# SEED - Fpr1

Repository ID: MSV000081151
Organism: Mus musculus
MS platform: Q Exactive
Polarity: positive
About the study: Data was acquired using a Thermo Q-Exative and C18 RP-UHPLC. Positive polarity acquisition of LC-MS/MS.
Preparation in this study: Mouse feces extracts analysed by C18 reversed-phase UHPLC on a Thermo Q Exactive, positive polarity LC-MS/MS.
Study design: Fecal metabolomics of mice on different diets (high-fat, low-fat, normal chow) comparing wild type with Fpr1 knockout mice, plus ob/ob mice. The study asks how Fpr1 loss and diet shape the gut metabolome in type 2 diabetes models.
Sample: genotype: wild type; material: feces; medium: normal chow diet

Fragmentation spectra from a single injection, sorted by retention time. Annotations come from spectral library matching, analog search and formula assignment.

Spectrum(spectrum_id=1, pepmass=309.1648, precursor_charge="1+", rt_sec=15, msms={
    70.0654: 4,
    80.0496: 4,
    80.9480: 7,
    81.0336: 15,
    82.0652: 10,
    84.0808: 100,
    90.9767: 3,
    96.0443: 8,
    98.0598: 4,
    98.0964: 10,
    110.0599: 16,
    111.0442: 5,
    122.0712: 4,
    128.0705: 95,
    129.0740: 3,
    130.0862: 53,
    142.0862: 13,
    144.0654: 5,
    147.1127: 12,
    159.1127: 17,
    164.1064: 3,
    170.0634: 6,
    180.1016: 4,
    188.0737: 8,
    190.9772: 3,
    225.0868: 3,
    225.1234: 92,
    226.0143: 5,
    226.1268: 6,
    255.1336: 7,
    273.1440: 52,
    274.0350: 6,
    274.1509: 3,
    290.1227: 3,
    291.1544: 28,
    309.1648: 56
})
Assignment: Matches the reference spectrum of fructosyl-lysine. Formula C12H24N2O7, ion [M+H]+, structure NC(CCCCNCC(=O)C(O)C(O)C(O)CO)C(=O)O.
Annotated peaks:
- 80.0496 C5H6N+
- 81.0336 C5H5O+
- 82.0652 C5H8N+
- 84.0808 C5H10N+
- 96.0443 C5H6NO+
- 98.0598 C5H8NO+
- 98.0964 C6H12N+
- 110.0599 C6H8NO+
- 111.0442 C6H7O2+
- 128.0705 C6H10NO2+
- 130.0862 C6H12NO2+
- 144.0654 C6H10NO3+
- 147.1127 C6H15N2O2+
- 159.1127 C7H15N2O2+
- 164.1064 C10H14NO+
- 180.1016 C10H14NO2+
- 225.1234 C11H17N2O3+ (loss of CH8O4)
- 255.1336 C12H19N2O4+ (loss of 3 H2O)
- 273.1440 C12H21N2O5+ (loss of 2 H2O)
- 291.1544 C12H23N2O6+ (loss of H2O)
- 309.1648 C12H25N2O7+ precursor

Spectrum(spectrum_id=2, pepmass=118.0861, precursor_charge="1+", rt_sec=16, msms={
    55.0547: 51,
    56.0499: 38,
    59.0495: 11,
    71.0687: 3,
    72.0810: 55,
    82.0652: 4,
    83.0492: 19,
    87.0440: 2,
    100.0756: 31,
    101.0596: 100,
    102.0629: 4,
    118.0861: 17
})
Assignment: Formula C5H11NO2, ion [M+H]+. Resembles 5-aminopentanoate (NCCCCC(=O)O) but not peak for peak; possibly an isomer. The spectrum does not separate it from 3-Amino-2,2-dimethylpropanoic acid (CC(C)(CN)C(=O)O).
Annotated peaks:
- 55.0547 C4H7+ (loss of CH5NO2)
- 56.0499 C3H6N+ (loss of C2H6O2)
- 59.0495 C3H7O+ (loss of C2H5NO)
- 72.0810 C4H10N+ (loss of CH2O2)
- 82.0652 C5H8N+ (loss of 2 H2O)
- 83.0492 C5H7O+ (loss of H2O + NH3)
- 100.0756 C5H10NO+ (loss of H2O)
- 101.0596 C5H9O2+ (loss of NH3)
- 118.0861 C5H12NO2+ precursor

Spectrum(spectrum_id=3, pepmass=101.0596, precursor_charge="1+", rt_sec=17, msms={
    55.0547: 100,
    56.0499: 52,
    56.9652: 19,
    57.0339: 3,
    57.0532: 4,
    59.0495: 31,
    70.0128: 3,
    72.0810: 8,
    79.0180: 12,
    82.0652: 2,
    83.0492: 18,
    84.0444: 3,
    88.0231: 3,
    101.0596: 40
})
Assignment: Likely formula C5H8O2 ([M+H]+, ion C5H9O2+). (p = 0.98).
Annotated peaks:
- 55.0547 C4H7+ (loss of CH2O2)
- 59.0495 C3H7O+ (loss of C2H2O)
- 83.0492 C5H7O+ (loss of H2O)
- 101.0596 C5H9O2+ precursor
Ranked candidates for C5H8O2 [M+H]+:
- 5-valerolactone, O=C1CCCCO1 (0.25)
- 4-pentenoic acid, C=CCCC(=O)O (0.05)
- Gamma-Valerolactone, CC1CCC(=O)O1 (0.05)
- Glutaraldehyde, O=CCCCC=O (0.03)
- none of these (0.62)

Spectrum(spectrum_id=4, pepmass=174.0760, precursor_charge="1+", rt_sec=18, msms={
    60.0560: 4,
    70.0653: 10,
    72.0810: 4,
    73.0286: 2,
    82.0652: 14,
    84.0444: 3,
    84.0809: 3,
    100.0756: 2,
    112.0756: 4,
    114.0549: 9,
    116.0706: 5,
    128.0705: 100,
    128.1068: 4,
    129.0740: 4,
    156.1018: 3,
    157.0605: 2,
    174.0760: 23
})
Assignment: Ion formula C7H12NO4+; adduct and structure open. (p = 1.00).
Annotated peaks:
- 70.0653 C4H8N+
- 82.0652 C5H8N+ (loss of C2H4O4)
- 112.0756 C6H10NO+ (loss of CH2O3)
- 114.0549 C5H8NO2+ (loss of C2H4O2)
- 116.0706 C5H10NO2+ (loss of C2H2O2)
- 128.0705 C6H10NO2+ (loss of CH2O2)
- 174.0760 C7H12NO4+ precursor

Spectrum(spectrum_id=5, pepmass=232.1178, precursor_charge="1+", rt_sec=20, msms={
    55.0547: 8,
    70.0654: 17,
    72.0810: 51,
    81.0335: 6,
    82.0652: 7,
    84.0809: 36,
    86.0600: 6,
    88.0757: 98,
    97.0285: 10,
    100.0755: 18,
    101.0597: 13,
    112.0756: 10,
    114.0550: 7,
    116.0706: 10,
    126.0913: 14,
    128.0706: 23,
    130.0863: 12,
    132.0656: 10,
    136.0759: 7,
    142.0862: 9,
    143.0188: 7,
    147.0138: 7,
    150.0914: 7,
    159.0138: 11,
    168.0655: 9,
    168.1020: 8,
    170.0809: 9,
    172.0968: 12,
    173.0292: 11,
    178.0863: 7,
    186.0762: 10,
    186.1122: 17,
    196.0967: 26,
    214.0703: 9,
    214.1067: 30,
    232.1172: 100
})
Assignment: Ion formula C10H18NO5+; adduct and structure open. (p = 1.00).
Annotated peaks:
- 55.0547 C4H7+
- 70.0654 C4H8N+
- 72.0810 C4H10N+
- 81.0335 C5H5O+
- 82.0652 C5H8N+
- 84.0809 C5H10N+
- 86.0600 C4H8NO+
- 88.0757 C4H10NO+
- 97.0285 C5H5O2+
- 100.0755 C5H10NO+
- 101.0597 C5H9O2+
- 112.0756 C6H10NO+
- 114.0550 C5H8NO2+
- 116.0706 C5H10NO2+
- 126.0913 C7H12NO+
- 128.0706 C6H10NO2+
- 130.0863 C6H12NO2+
- 132.0656 C5H10NO3+
- 136.0759 C8H10NO+ (loss of C2H8O4)
- 142.0862 C7H12NO2+ (loss of C3H6O3)
- 150.0914 C9H12NO+ (loss of CH6O4)
- 168.0655 C8H10NO3+ (loss of C2H8O2)
- 168.1020 C9H14NO2+ (loss of CH2O2 + H2O)
- 170.0809 C8H12NO3+ (loss of C2H6O2)
- 172.0968 C8H14NO3+ (loss of C2H4O2)
- 178.0863 C10H12NO2+ (loss of 3 H2O)
- 186.0762 C8H12NO4+ (loss of C2H6O)
- 186.1122 C9H16NO3+ (loss of CH2O2)
- 196.0967 C10H14NO3+ (loss of 2 H2O)
- 214.1067 C10H16NO4+ (loss of H2O)
- 232.1172 C10H18NO5+ precursor

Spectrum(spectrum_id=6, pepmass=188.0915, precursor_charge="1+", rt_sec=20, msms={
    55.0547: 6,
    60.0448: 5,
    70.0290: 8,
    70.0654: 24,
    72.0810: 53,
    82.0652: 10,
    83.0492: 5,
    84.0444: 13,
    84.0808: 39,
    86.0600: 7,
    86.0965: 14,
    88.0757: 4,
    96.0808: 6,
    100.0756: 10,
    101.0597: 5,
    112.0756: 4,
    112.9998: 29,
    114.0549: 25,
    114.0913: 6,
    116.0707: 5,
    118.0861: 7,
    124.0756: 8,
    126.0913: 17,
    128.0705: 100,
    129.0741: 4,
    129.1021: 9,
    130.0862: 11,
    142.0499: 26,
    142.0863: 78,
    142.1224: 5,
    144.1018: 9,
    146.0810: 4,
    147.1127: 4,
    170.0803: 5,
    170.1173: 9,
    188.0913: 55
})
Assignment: Likely formula C8H13NO4 ([M+H]+, ion C8H14NO4+). (p = 0.85).
Annotated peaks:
- 55.0547 C4H7+
- 60.0448 C2H6NO+
- 70.0290 C3H4NO+
- 70.0654 C4H8N+
- 72.0810 C4H10N+
- 82.0652 C5H8N+
- 83.0492 C5H7O+
- 84.0444 C4H6NO+
- 84.0808 C5H10N+
- 86.0600 C4H8NO+
- 86.0965 C5H12N+
- 88.0757 C4H10NO+
- 96.0808 C6H10N+ (loss of C2H4O4)
- 100.0756 C5H10NO+ (loss of C3H4O3)
- 101.0597 C5H9O2+ (loss of C3H5NO2)
- 114.0549 C5H8NO2+ (loss of C3H6O2)
- 114.0913 C6H12NO+ (loss of C2H2O3)
- 116.0707 C5H10NO2+ (loss of C3H4O2)
- 118.0861 C5H12NO2+ (loss of C3H2O2)
- 124.0756 C7H10NO+ (loss of CH2O2 + H2O)
- 126.0913 C7H12NO+ (loss of CH2O3)
- 128.0705 C6H10NO2+ (loss of C2H4O2)
- 130.0862 C6H12NO2+ (loss of C2H2O2)
- 142.0499 C6H8NO3+ (loss of C2H6O)
- 142.0863 C7H12NO2+ (loss of CH2O2)
- 144.1018 C7H14NO2+ (loss of CO2)
- 170.0803 C8H12NO3+ (loss of H2O)
- 188.0913 C8H14NO4+ precursor

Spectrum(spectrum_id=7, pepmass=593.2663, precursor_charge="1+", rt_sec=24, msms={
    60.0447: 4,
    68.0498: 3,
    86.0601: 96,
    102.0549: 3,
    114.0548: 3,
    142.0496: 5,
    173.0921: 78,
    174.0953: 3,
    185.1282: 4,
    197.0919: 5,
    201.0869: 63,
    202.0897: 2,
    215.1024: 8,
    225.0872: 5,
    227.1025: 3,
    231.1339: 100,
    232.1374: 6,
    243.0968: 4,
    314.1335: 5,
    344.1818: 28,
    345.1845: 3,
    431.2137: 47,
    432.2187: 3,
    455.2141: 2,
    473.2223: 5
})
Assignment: Likely formula C24H40N4O13 ([M+H]+, ion C24H41N4O13+). (p = 0.92).
Annotated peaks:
- 86.0601 C4H8NO+
- 142.0496 C6H8NO3+
- 173.0921 C7H13N2O3+
- 185.1282 C9H17N2O2+
- 197.0919 C9H13N2O3+
- 201.0869 C8H13N2O4+
- 215.1024 C9H15N2O4+
- 225.0872 C10H13N2O4+
- 231.1339 C10H19N2O4+
- 314.1335 C13H20N3O6+
- 344.1818 C15H26N3O6+
- 431.2137 C18H31N4O8+
Ranked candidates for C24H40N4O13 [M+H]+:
- CC(C)C(NC(=O)C1CC(O)CN1C(=O)C1CC(O)CN1C(=O)C(N)COC1OC(CO)C(O)C(O)C1O)C(=O)O (in silico) (0.14)
- none of these (0.86)

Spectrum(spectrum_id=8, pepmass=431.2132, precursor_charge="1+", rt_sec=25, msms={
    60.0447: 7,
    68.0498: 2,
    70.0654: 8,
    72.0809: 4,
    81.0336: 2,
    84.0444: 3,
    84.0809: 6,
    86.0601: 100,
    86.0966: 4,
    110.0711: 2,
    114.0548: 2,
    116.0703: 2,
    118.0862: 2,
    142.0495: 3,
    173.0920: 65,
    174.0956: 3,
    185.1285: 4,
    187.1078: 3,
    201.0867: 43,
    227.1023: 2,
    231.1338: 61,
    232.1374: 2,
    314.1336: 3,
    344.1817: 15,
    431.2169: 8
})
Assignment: Likely formula C18H30N4O8 ([M+H]+, ion C18H31N4O8+). (p = 0.96).
Annotated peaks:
- 60.0447 C2H6NO+
- 70.0654 C4H8N+
- 84.0809 C5H10N+
- 86.0601 C4H8NO+
- 173.0920 C7H13N2O3+
- 201.0867 C8H13N2O4+
- 231.1338 C10H19N2O4+
- 344.1817 C15H26N3O6+ (loss of C3H5NO2)
- 431.2169 C18H31N4O8+ precursor
Ranked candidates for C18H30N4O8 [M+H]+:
- CC(C)C(NC(=O)C1CC(O)CN1C(=O)C1CC(O)CN1C(=O)C(N)CO)C(=O)O (in silico) (0.20)
- none of these (0.80)

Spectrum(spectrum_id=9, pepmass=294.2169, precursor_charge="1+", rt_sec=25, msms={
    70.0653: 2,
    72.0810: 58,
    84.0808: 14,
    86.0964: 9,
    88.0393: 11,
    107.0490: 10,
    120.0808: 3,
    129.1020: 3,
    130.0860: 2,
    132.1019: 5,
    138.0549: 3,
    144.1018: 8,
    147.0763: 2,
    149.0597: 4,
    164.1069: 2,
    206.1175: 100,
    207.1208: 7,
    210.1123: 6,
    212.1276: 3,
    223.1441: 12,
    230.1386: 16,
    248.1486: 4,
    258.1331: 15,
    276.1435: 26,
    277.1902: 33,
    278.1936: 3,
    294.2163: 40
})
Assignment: Likely formula C16H27N3O2 ([M+H]+, ion C16H28N3O2+). (p = 0.94).
Annotated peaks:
- 72.0810 C4H10N+
- 84.0808 C5H10N+
- 86.0964 C5H12N+
- 88.0393 C3H6NO2+
- 107.0490 C7H7O+
- 132.1019 C6H14NO2+
- 144.1018 C7H14NO2+
- 149.0597 C9H9O2+
- 206.1175 C12H16NO2+ (loss of C4H12N2)
- 223.1441 C12H19N2O2+ (loss of C4H9N)
- 277.1902 C16H25N2O2+ (loss of NH3)
- 294.2163 C16H28N3O2+ precursor
Ranked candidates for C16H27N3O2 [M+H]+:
- NCCCCNCCCNC(=O)CCc1ccc(O)cc1 (in silico) (0.17)
- NCCCNCCCCNC(=O)CCc1ccc(O)cc1 (in silico) (0.05)
- none of these (0.78)

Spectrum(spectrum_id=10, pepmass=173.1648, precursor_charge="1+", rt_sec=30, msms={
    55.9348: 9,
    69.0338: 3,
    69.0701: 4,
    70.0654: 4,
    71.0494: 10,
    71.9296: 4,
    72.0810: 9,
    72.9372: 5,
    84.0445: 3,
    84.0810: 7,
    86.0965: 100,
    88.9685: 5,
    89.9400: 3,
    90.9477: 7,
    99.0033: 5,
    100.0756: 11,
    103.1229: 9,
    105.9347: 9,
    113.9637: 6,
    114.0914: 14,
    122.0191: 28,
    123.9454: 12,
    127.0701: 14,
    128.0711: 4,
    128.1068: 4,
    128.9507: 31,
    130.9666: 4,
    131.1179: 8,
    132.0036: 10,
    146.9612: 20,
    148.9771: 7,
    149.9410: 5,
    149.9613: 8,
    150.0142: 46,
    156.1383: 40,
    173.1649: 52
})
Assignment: Likely formula C9H20N2O ([M+H]+, ion C9H21N2O+). (p = 0.95).
Annotated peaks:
- 70.0654 C4H8N+
- 71.0494 C4H7O+
- 72.0810 C4H10N+
- 84.0810 C5H10N+ (loss of C4H11NO)
- 86.0965 C5H12N+ (loss of C4H9NO)
- 100.0756 C5H10NO+ (loss of C4H11N)
- 103.1229 C5H15N2+ (loss of C4H6O)
- 114.0914 C6H12NO+ (loss of C3H9N)
- 131.1179 C6H15N2O+ (loss of C3H6)
- 156.1383 C9H18NO+ (loss of NH3)
- 173.1649 C9H21N2O+ precursor

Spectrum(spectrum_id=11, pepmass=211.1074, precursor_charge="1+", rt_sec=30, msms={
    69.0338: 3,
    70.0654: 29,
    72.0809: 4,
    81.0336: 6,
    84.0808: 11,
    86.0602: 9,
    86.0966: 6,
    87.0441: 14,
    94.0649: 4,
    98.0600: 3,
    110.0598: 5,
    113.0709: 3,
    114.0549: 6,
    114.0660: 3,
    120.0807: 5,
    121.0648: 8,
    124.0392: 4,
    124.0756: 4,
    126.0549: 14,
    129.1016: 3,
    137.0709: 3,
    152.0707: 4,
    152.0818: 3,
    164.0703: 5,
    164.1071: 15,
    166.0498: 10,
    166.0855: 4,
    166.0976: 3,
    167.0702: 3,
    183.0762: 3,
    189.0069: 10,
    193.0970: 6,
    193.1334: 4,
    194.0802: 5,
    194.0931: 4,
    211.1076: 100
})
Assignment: Likely formula C10H14N2O3 ([M+H]+, ion C10H15N2O3+). (p = 0.70).
Annotated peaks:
- 69.0338 C4H5O+
- 70.0654 C4H8N+
- 72.0809 C4H10N+
- 81.0336 C5H5O+
- 84.0808 C5H10N+
- 86.0602 C4H8NO+
- 86.0966 C5H12N+
- 87.0441 C4H7O2+
- 94.0649 C6H8N+
- 98.0600 C5H8NO+
- 110.0598 C6H8NO+
- 113.0709 C5H9N2O+ (loss of C5H6O2)
- 114.0549 C5H8NO2+ (loss of C5H7NO)
- 120.0807 C8H10N+ (loss of C2H5NO3)
- 121.0648 C8H9O+ (loss of C2H6N2O2)
- 124.0392 C6H6NO2+ (loss of C4H9NO)
- 124.0756 C7H10NO+ (loss of C3H5NO2)
- 126.0549 C6H8NO2+ (loss of C4H7NO)
- 129.1016 C6H13N2O+ (loss of C4H2O2)
- 137.0709 C7H9N2O+ (loss of C3H6O2)
- 152.0707 C8H10NO2+ (loss of C2H5NO)
- 164.0703 C9H10NO2+ (loss of CH5NO)
- 166.0498 C8H8NO3+ (loss of C2H7N)
- 166.0855 C9H12NO2+ (loss of CH3NO)
- 167.0702 C9H11O3+ (loss of CH4N2)
- 183.0762 C8H11N2O3+ (loss of C2H4)
- 193.0970 C10H13N2O2+ (loss of H2O)
- 194.0802 C10H12NO3+ (loss of NH3)
- 211.1076 C10H15N2O3+ precursor
Ranked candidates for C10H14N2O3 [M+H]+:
- Pelopurin A, O=C1C2CCCN2C(=O)C2(O)CCCN12 (0.06)
- Cyclic-Pro-hyp, O=C1C2CC(O)CN2C(=O)C2CCCN12 (0.04)
- none of these (0.90)

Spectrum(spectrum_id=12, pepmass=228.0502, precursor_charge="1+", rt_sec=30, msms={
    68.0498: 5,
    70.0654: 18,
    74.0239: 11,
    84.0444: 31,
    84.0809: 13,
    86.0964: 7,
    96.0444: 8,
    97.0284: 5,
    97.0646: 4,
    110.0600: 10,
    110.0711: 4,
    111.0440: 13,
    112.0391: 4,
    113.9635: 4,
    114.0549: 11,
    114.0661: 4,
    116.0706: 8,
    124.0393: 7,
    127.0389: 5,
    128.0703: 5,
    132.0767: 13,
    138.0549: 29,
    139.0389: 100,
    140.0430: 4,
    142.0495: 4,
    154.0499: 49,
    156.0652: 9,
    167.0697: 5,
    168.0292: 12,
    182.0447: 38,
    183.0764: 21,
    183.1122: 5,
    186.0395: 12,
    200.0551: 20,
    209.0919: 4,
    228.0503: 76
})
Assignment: Likely formula C9H9NO6 ([M+H]+, ion C9H10NO6+). (p = 0.73).
Annotated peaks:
- 68.0498 C4H6N+
- 74.0239 C2H4NO2+
- 84.0444 C4H6NO+
- 96.0444 C5H6NO+
- 97.0284 C5H5O2+
- 110.0600 C6H8NO+
- 111.0440 C6H7O2+
- 114.0549 C5H8NO2+
- 124.0393 C6H6NO2+
- 127.0389 C6H7O3+
- 128.0703 C6H10NO2+ (loss of C3O4)
- 138.0549 C7H8NO2+ (loss of C2H2O4)
- 139.0389 C7H7O3+ (loss of C2H3NO3)
- 142.0495 C6H8NO3+ (loss of C3H2O3)
- 154.0499 C7H8NO3+ (loss of C2H2O3)
- 156.0652 C7H10NO3+ (loss of C2O3)
- 168.0292 C7H6NO4+ (loss of C2H4O2)
- 182.0447 C8H8NO4+ (loss of CH2O2)
- 186.0395 C7H8NO5+ (loss of C2H2O)
- 200.0551 C8H10NO5+ (loss of CO)
- 228.0503 C9H10NO6+ precursor

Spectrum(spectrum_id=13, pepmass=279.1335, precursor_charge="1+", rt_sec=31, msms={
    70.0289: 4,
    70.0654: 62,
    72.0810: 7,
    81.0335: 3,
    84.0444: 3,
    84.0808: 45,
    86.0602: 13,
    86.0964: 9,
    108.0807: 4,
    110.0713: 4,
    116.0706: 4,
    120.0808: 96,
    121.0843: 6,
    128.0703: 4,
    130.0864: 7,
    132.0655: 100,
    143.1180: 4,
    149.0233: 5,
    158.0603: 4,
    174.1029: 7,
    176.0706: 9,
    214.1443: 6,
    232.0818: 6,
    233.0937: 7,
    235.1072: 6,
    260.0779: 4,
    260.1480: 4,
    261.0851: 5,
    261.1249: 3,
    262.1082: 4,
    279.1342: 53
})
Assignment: Likely formula C14H18N2O4 ([M+H]+, ion C14H19N2O4+). (p = 0.95).
Annotated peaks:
- 70.0289 C3H4NO+
- 70.0654 C4H8N+
- 72.0810 C4H10N+
- 84.0808 C5H10N+
- 86.0602 C4H8NO+
- 86.0964 C5H12N+
- 108.0807 C7H10N+
- 116.0706 C5H10NO2+
- 120.0808 C8H10N+
- 130.0864 C6H12NO2+
- 132.0655 C5H10NO3+
- 149.0233 C8H5O3+
- 176.0706 C10H10NO2+
- 235.1072 C12H15N2O3+ (loss of C2H4O)
- 279.1342 C14H19N2O4+ precursor
Ranked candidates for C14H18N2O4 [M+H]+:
- NC(Cc1ccccc1)C(=O)N1CC(O)CC1C(=O)O (0.39)
- none of these (0.61)

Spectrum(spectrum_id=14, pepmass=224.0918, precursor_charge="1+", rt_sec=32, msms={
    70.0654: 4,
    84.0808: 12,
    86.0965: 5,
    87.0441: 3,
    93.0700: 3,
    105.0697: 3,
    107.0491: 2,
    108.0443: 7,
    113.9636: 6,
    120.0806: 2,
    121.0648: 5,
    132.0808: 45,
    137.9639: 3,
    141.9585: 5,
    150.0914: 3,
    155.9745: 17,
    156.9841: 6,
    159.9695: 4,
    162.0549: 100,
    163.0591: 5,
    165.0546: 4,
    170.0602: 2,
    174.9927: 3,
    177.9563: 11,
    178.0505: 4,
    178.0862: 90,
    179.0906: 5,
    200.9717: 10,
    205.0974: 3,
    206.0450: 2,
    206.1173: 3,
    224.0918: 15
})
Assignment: Likely formula C11H13NO4 ([M+H]+, ion C11H14NO4+). (p = 0.97).
Annotated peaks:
- 70.0654 C4H8N+
- 84.0808 C5H10N+
- 108.0443 C6H6NO+
- 121.0648 C8H9O+
- 132.0808 C9H10N+ (loss of C2H4O4)
- 162.0549 C9H8NO2+ (loss of C2H6O2)
- 178.0505 C9H8NO3+ (loss of C2H6O)
- 178.0862 C10H12NO2+ (loss of CH2O2)
- 224.0918 C11H14NO4+ precursor

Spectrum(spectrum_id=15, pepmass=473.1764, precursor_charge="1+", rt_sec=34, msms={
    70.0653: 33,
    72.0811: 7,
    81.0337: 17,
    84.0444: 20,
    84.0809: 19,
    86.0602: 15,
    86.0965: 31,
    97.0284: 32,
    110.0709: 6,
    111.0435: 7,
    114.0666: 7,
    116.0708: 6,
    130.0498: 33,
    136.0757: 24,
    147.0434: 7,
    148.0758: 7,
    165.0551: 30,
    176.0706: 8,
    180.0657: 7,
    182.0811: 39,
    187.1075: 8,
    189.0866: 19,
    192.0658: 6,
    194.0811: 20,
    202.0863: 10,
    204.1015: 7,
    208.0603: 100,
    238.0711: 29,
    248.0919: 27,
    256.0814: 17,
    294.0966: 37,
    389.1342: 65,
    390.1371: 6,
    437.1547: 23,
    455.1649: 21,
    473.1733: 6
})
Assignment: Likely formula C20H28N2O11 ([M+H]+, ion C20H29N2O11+). (p = 0.96).
Annotated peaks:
- 70.0653 C4H8N+
- 72.0811 C4H10N+
- 81.0337 C5H5O+
- 84.0444 C4H6NO+
- 84.0809 C5H10N+
- 86.0602 C4H8NO+
- 86.0965 C5H12N+
- 97.0284 C5H5O2+
- 111.0435 C6H7O2+
- 116.0708 C5H10NO2+
- 130.0498 C5H8NO3+
- 136.0757 C8H10NO+
- 147.0434 C9H7O2+
- 148.0758 C9H10NO+
- 165.0551 C9H9O3+
- 176.0706 C10H10NO2+
- 180.0657 C9H10NO3+
- 182.0811 C9H12NO3+
- 187.1075 C8H15N2O3+
- 189.0866 C7H13N2O4+
- 192.0658 C10H10NO3+
- 194.0811 C10H12NO3+
- 202.0863 C12H12NO2+
- 204.1015 C12H14NO2+
- 208.0603 C10H10NO4+
- 238.0711 C11H12NO5+
- 248.0919 C13H14NO4+
- 256.0814 C11H14NO6+
- 294.0966 C14H16NO6+
- 389.1342 C19H21N2O7+ (loss of CH8O4)
- 437.1547 C20H25N2O9+ (loss of 2 H2O)
- 455.1649 C20H27N2O10+ (loss of H2O)
- 473.1733 C20H29N2O11+ precursor
Ranked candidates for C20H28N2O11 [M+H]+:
- O=C(CCC(NCC(=O)C(O)C(O)C(O)CO)C(=O)O)NC(Cc1ccc(O)cc1)C(=O)O (in silico) (0.12)
- none of these (0.88)

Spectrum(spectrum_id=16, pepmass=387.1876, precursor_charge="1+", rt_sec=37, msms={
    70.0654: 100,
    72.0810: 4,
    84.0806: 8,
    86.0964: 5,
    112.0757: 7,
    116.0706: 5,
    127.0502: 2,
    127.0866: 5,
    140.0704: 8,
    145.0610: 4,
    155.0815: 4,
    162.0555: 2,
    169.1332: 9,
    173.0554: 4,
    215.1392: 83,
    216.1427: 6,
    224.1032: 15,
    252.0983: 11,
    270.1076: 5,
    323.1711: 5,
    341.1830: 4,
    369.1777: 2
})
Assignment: Likely formula C16H26N4O7 ([M+H]+, ion C16H27N4O7+). (p = 0.98).
Annotated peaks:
- 70.0654 C4H8N+
- 84.0806 C5H10N+
- 86.0964 C5H12N+
- 112.0757 C6H10NO+
- 116.0706 C5H10NO2+
- 127.0866 C6H11N2O+
- 140.0704 C7H10NO2+
- 145.0610 C5H9N2O3+
- 169.1332 C9H17N2O+
- 215.1392 C10H19N2O3+
- 224.1032 C10H14N3O3+
- 252.0983 C11H14N3O4+
- 270.1076 C11H16N3O5+
- 323.1711 C15H23N4O4+ (loss of CH2O2 + H2O)
- 341.1830 C15H25N4O5+ (loss of CH2O2)
Ranked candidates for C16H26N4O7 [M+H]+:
- CC(C)C(NC(=O)C1CCCN1C(=O)CNC(=O)C(N)CC(=O)O)C(=O)O (in silico) (0.19)
- none of these (0.81)

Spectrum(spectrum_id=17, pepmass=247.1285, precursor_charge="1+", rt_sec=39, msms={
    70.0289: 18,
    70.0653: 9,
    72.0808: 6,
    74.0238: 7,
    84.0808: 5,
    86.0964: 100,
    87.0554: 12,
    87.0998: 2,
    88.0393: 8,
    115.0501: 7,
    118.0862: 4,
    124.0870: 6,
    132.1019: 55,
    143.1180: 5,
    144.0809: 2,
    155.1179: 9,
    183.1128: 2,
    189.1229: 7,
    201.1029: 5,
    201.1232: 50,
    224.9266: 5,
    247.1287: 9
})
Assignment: Likely formula C10H18N2O5 ([M+H]+, ion C10H19N2O5+). (p = 0.96).
Annotated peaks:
- 70.0289 C3H4NO+
- 70.0653 C4H8N+
- 72.0808 C4H10N+
- 74.0238 C2H4NO2+
- 84.0808 C5H10N+
- 86.0964 C5H12N+
- 87.0554 C3H7N2O+
- 88.0393 C3H6NO2+
- 115.0501 C4H7N2O2+
- 118.0862 C5H12NO2+
- 132.1019 C6H14NO2+
- 143.1180 C7H15N2O+
- 155.1179 C8H15N2O+ (loss of C2H4O4)
- 189.1229 C8H17N2O3+ (loss of C2H2O2)
- 201.1232 C9H17N2O3+ (loss of CH2O2)
- 247.1287 C10H19N2O5+ precursor
Ranked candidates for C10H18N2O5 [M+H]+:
- beta-Aspartylleucine, CC(C)CC(NC(=O)CC(N)C(=O)O)C(=O)O (0.43)
- Asp-Ile, CCC(C)C(NC(=O)C(N)CC(=O)O)C(=O)O (0.03)
- none of these (0.54)

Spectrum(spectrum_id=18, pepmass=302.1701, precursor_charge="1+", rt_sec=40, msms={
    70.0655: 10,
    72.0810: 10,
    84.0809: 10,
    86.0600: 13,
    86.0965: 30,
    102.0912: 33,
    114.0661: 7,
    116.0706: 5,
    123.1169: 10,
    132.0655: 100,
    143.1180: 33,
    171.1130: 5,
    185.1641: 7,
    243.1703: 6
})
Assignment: Likely formula C13H23N3O5 ([M+H]+, ion C13H24N3O5+). (p = 0.95).
Annotated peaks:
- 70.0655 C4H8N+
- 72.0810 C4H10N+
- 84.0809 C5H10N+
- 86.0600 C4H8NO+
- 86.0965 C5H12N+
- 102.0912 C5H12NO+
- 114.0661 C4H8N3O+
- 116.0706 C5H10NO2+
- 123.1169 C9H15+
- 132.0655 C5H10NO3+
- 143.1180 C7H15N2O+
- 171.1130 C8H15N2O2+
- 185.1641 C10H21N2O+
- 243.1703 C12H23N2O3+ (loss of CHNO2)
Ranked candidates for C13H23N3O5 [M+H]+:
- CC(C)CC(NC(=O)CN)C(=O)N1CC(O)CC1C(=O)O (0.27)
- CCC(C)C(NC(=O)CN)C(=O)N1CC(O)CC1C(=O)O (in silico) (0.06)
- none of these (0.67)
